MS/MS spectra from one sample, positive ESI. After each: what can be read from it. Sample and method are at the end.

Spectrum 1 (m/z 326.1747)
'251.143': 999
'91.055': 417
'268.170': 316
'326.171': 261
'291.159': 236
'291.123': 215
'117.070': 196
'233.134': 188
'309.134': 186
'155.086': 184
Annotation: The ion is C20H24NO3+. Estimated probability 0.97. It comes off at 6.5 min.
Fragment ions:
- m/z 91.055 C7H7+
- m/z 117.070 C9H9+
- m/z 155.086 C12H11+
- m/z 251.143 C18H19O+ loss of C2H5NO2
- m/z 268.170 C18H22NO+ loss of C2H2O2

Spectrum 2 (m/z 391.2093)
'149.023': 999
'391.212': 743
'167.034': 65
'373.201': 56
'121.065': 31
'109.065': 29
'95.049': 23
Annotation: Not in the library, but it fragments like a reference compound (CC1CCC2C(C)(C)C(O)C(O)CC2(C)C12Cc1c(O)cc(CO)c(C=O)c1O2) offset by -14.0157 = -CH2. That gives C22H30O6 ([M+H]+). The formula is firmer than the structure. It comes off at 6.5 min.
Fragment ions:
- m/z 95.049 C6H7O+
- m/z 149.023 C8H5O3+
- m/z 167.034 C8H7O4+
- m/z 391.212 C22H31O6+ precursor

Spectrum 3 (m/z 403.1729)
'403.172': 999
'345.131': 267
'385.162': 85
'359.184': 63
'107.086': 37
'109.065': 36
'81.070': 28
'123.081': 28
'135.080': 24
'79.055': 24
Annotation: C20H28NaO7+; most likely C20H28O7 as [M+Na]+. No structure assigned. Estimated probability 0.90. It comes off at 6.1 min.
Fragment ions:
- m/z 79.055 C6H7+
- m/z 81.070 C6H9+
- m/z 107.086 C8H11+
- m/z 109.065 C7H9O+
- m/z 345.131 C17H22NaO6+ loss of C3H6O
- m/z 359.184 C19H28NaO5+ loss of CO2
- m/z 385.162 C20H26NaO6+ loss of H2O
- m/z 403.172 C20H28NaO7+ precursor

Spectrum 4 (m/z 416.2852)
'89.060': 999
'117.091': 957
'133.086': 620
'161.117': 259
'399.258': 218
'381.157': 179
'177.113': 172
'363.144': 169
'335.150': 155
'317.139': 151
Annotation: C18H42NO9+; most likely C18H38O9 as [M+NH4]+. No structure assigned. Estimated probability 0.96. It comes off at 4.7 min.
Fragment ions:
- m/z 89.060 C4H9O2+
- m/z 117.091 C6H13O2+
- m/z 161.117 C8H17O3+
- m/z 177.113 C8H17O4+
- m/z 399.258 C18H39O9+ loss of NH3

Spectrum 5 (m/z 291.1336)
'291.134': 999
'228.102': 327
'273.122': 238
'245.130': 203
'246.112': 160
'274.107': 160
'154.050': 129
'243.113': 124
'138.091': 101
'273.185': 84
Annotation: The ion is C15H19N2O4+. Estimated probability 0.99. It comes off at 5.1 min.
Fragment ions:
- m/z 138.091 C8H12NO+
- m/z 154.050 C7H8NO3+
- m/z 228.102 C14H14NO2+ loss of CH5NO2
- m/z 243.113 C14H15N2O2+ loss of CH4O2
- m/z 246.112 C14H16NO3+ loss of CH3NO
- m/z 274.107 C15H16NO4+ loss of NH3
- m/z 291.134 C15H19N2O4+ precursor

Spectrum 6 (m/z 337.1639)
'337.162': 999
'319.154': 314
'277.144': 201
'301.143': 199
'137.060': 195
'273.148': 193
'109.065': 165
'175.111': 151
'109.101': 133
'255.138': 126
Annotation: Unknown. It comes off at 5.7 min.

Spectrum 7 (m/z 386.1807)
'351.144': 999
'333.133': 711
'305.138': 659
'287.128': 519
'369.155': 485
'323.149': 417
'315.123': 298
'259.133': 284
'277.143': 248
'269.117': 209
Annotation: C18H28NO8+; most likely C18H24O8 as [M+NH4]+. No structure assigned. Estimated probability 0.96. It comes off at 5.0 min.
Fragment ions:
- m/z 259.133 C16H19O3+
- m/z 269.117 C17H17O3+
- m/z 277.143 C16H21O4+
- m/z 287.128 C17H19O4+ loss of CH9NO4
- m/z 305.138 C17H21O5+ loss of CH7NO3
- m/z 315.123 C18H19O5+ loss of H9NO3
- m/z 323.149 C17H23O6+ loss of CH5NO2
- m/z 333.133 C18H21O6+ loss of 2 H2O + NH3
- m/z 351.144 C18H23O7+ loss of H2O + NH3
- m/z 369.155 C18H25O8+ loss of NH3

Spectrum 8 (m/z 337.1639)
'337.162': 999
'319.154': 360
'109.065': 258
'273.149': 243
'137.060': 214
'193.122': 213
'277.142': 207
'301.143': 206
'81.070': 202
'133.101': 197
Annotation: Not annotated. It comes off at 6.5 min.

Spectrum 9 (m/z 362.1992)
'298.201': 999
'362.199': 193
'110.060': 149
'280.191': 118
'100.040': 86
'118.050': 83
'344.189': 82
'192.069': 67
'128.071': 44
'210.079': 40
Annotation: Best formula C17H31NO5S as [M+H]+; not identified further. It comes off at 6.1 min.
Fragment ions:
- m/z 100.040 C4H6NO2+
- m/z 110.060 C6H8NO+
- m/z 118.050 C4H8NO3+
- m/z 128.071 C6H10NO2+
- m/z 192.069 C7H14NO3S+
- m/z 280.191 C16H26NO3+ loss of CH6O2S
- m/z 298.201 C16H28NO4+ loss of CH4OS
- m/z 344.189 C17H30NO4S+ loss of H2O
- m/z 362.199 C17H32NO5S+ precursor

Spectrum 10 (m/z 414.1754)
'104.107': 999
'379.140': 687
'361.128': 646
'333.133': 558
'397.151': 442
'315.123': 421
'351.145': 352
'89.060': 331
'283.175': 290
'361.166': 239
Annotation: The ion is C19H28NO9+. Estimated probability 1.00. It comes off at 4.3 min.
Fragment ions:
- m/z 89.060 C4H9O2+
- m/z 315.123 C18H19O5+ loss of CH9NO4
- m/z 333.133 C18H21O6+ loss of CH7NO3
- m/z 351.145 C18H23O7+ loss of CH5NO2
- m/z 361.128 C19H21O7+ loss of 2 H2O + NH3
- m/z 379.140 C19H23O8+ loss of H2O + NH3
- m/z 397.151 C19H25O9+ loss of NH3

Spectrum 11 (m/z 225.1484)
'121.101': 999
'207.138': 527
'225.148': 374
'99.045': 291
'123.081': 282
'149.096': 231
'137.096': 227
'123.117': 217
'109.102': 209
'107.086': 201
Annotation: Level 3: related to the [M+H]+ ion of Walleminone, C=C1CC(O)C(O)C(C)C(=O)CC2C1CC2(C)C, with -C2H4 (-28.0313 Da). Ion C13H21O3+, neutral C13H20O3. Treat the relationship as a lead only. It comes off at 6.5 min.
Fragment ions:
- m/z 99.045 C5H7O2+
- m/z 107.086 C8H11+
- m/z 109.102 C8H13+
- m/z 123.117 C9H15+
- m/z 137.096 C9H13O+ loss of C4H8O2
- m/z 149.096 C10H13O+ loss of C3H8O2
- m/z 207.138 C13H19O2+ loss of H2O
- m/z 225.148 C13H21O3+ precursor

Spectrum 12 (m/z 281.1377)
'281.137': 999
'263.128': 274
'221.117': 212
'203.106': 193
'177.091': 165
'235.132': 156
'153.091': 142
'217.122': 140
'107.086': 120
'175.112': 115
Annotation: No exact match. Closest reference: Dihydroartemisinin, CC1CCC2C(C)C(O)OC3OC4(C)CCC1C32OO4 ([M+H-2H2O]+ 249.1485), shifted by +31.9898 (+O2). That gives C15H21O5+. The link is tentative. It comes off at 5.8 min.
Fragment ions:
- m/z 107.086 C8H11+
- m/z 153.091 C9H13O2+
- m/z 175.112 C12H15O+
- m/z 177.091 C11H13O2+
- m/z 203.106 C13H15O2+ loss of C2H6O3
- m/z 217.122 C14H17O2+ loss of CH2O2 + H2O
- m/z 221.117 C13H17O3+ loss of C2H4O2
- m/z 235.132 C14H19O3+ loss of CH2O2
- m/z 263.128 C15H19O4+ loss of H2O
- m/z 281.137 C15H21O5+ precursor

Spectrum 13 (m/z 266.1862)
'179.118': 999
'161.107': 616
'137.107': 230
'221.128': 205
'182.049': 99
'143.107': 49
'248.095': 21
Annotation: Ion C14H24N3O2+; neutral C14H23N3O2, RDBE 5; structure open. It comes off at 4.6 min.
Fragment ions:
- m/z 137.107 C8H13N2+
- m/z 143.107 C8H15O2+
- m/z 161.107 C10H13N2+
- m/z 179.118 C10H15N2O+ loss of C4H9NO
- m/z 221.128 C12H17N2O2+ loss of C2H7N

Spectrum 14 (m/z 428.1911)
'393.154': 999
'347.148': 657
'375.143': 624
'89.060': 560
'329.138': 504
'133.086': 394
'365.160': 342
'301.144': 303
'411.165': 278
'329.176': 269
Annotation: C20H30NO9+; most likely C20H26O9 as [M+NH4]+. No structure assigned. Estimated probability 0.97. It comes off at 5.2 min.
Fragment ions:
- m/z 89.060 C4H9O2+
- m/z 301.144 C18H21O4+
- m/z 329.138 C19H21O5+ loss of CH9NO4
- m/z 347.148 C19H23O6+ loss of CH7NO3
- m/z 365.160 C19H25O7+ loss of CH5NO2
- m/z 375.143 C20H23O7+ loss of 2 H2O + NH3
- m/z 393.154 C20H25O8+ loss of H2O + NH3
- m/z 411.165 C20H27O9+ loss of NH3

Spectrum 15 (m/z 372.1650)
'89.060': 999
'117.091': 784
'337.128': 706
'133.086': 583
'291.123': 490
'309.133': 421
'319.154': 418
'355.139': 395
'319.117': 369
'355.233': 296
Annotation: C17H26NO8+; most likely C17H22O8 as [M+NH4]+. No structure assigned. Estimated probability 0.95. It comes off at 4.5 min.
Fragment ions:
- m/z 89.060 C4H9O2+
- m/z 117.091 C6H13O2+
- m/z 291.123 C16H19O5+ loss of CH7NO3
- m/z 309.133 C16H21O6+ loss of CH5NO2
- m/z 319.117 C17H19O6+ loss of 2 H2O + NH3
- m/z 337.128 C17H21O7+ loss of H2O + NH3
- m/z 355.139 C17H23O8+ loss of NH3

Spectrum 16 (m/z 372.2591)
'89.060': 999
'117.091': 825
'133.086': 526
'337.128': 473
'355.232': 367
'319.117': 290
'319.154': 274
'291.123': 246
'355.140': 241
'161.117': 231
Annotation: C16H38NO8+; most likely C16H34O8 as [M+NH4]+. No structure assigned. Class: Organooxygen compounds. Estimated probability 0.98. It comes off at 4.4 min.
Ranked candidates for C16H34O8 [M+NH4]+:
- CCOCCOCCOCCOCCOCCOCCOCCO 44%
- other 56%
Fragment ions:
- m/z 89.060 C4H9O2+
- m/z 117.091 C6H13O2+
- m/z 161.117 C8H17O3+
- m/z 355.232 C16H35O8+ loss of NH3

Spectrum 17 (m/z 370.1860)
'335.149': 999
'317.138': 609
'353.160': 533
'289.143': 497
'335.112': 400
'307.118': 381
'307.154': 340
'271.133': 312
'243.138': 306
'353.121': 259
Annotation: C18H28NO7+; most likely C18H24O7 as [M+NH4]+. No structure assigned. Estimated probability 0.95. It comes off at 5.1 min.
Fragment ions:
- m/z 243.138 C16H19O2+
- m/z 271.133 C17H19O3+ loss of CH9NO4
- m/z 289.143 C17H21O4+ loss of CH7NO3
- m/z 307.118 C16H19O6+ loss of C2H9NO
- m/z 307.154 C17H23O5+ loss of CH5NO2
- m/z 317.138 C18H21O5+ loss of 2 H2O + NH3
- m/z 335.149 C18H23O6+ loss of H2O + NH3
- m/z 353.160 C18H25O7+ loss of NH3

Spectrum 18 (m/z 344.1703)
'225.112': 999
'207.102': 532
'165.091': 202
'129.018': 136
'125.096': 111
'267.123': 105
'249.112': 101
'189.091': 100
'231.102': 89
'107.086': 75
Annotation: C16H26NO7+; most likely C16H22O7 as [M+NH4]+. No structure assigned. Estimated probability 0.99. It comes off at 5.8 min.
Fragment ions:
- m/z 107.086 C8H11+
- m/z 125.096 C8H13O+
- m/z 129.018 C5H5O4+
- m/z 165.091 C10H13O2+
- m/z 189.091 C12H13O2+
- m/z 207.102 C12H15O3+
- m/z 225.112 C12H17O4+
- m/z 231.102 C14H15O3+
- m/z 249.112 C14H17O4+ loss of C2H9NO3
- m/z 267.123 C14H19O5+ loss of C2H7NO2

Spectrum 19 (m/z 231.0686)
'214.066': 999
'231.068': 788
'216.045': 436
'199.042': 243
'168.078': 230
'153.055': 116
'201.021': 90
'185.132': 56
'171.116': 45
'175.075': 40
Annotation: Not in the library, but it fragments like Tolmesoxide (COc1cc(C)c([S+](C)[O-])cc1OC) offset by +15.9949 = +O. Ion C10H15O4S+, neutral C10H14O4S. Treat the relationship as a lead only. It comes off at 4.7 min.
Fragment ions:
- m/z 153.055 C8H9O3+ loss of C2H6OS
- m/z 168.078 C9H12O3+•
- m/z 199.042 C9H11O3S+ loss of CH4O
- m/z 201.021 C8H9O4S+ loss of C2H6
- m/z 214.066 C10H14O3S+•
- m/z 216.045 C9H12O4S+•
- m/z 231.068 C10H15O4S+ precursor

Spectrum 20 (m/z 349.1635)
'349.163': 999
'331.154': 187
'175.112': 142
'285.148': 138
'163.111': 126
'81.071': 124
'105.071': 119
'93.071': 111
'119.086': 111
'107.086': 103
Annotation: C19H25O6+; most likely C19H24O6 as [M+H]+. No structure assigned. Estimated probability 0.84. It comes off at 5.6 min.
Ranked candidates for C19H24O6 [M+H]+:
- Abybetaomicin H, CC1CC(C)C(=O)C2=C3OC4C(C)CC3(OC2=O)C(CCC1=O)C4O 19%
- Eremantholide A, CC1=CC2OC(=O)C3(C)C2C(CC2(C)OC1=CC2=O)OC3(O)C(C)C 7%
- Abyssomicin 3, CC1CCC(=O)C2=C3OC4(C)C(C)CC3(OC2=O)C(CCC1=O)C4O 6%
- C=C(C)C1CC2OC(=O)C34OC5OCCC51C23CC1OCC(C)C14O 4%
- other 64%
Fragment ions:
- m/z 81.071 C6H9+
- m/z 93.071 C7H9+
- m/z 105.071 C8H9+
- m/z 107.086 C8H11+
- m/z 119.086 C9H11+
- m/z 163.111 C11H15O+
- m/z 175.112 C12H15O+
- m/z 285.148 C18H21O3+ loss of CH2O2 + H2O
- m/z 331.154 C19H23O5+ loss of H2O
- m/z 349.163 C19H25O6+ precursor

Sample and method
Source given for the study: environmental samples
Mass spectrometer: Q Exactive
Study design: Seawater dissolved organic matter from a California red tide event was profiled by LC-MS/MS in positive mode. Samples were acquired with standard data-dependent acquisition and with IODA-guided acquisition, across several sample types and sites with triplicate injections.
Method: IODA acquisition, positive mode
Material: seawater dissolved organic matter
Dataset: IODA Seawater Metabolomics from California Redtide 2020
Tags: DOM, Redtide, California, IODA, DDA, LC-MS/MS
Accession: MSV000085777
